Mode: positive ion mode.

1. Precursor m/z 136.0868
50.9364 3
70.9420 7
81.0698 4 C6H9+ loss of CHN3
91.0541 13
94.0650 5 C6H8N+ loss of CH2N2
94.8997 6
95.0604 13 C5H7N2+ loss of C2H3N
96.0681 7
107.0854 4
109.0759 57 C6H9N2+ loss of HCN
111.9681 6
119.0602 4 C7H7N2+ loss of NH3
121.0886 8
136.0865 100 C7H10N3+ (precursor)
Result: Composition C7H10N3+; not identified further. tR 8.6 min.

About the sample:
Sample origin: Mus musculus
Instrument: Q Exactive
This injection: extract: methanol-water (1:1); method: C18 reverse phase, positive mode, Q Exactive; latitude and longitude as deposited: 42.06 N, 87.67 W; treatment: MV; material: stool; strain: C57BL/6N; time: pre sleep deprivation; sleep: ad libitum
Title: ONR Primary - Stool
Tags: sleep, GNPS, ONR, Stool, Metabolomics
MassIVE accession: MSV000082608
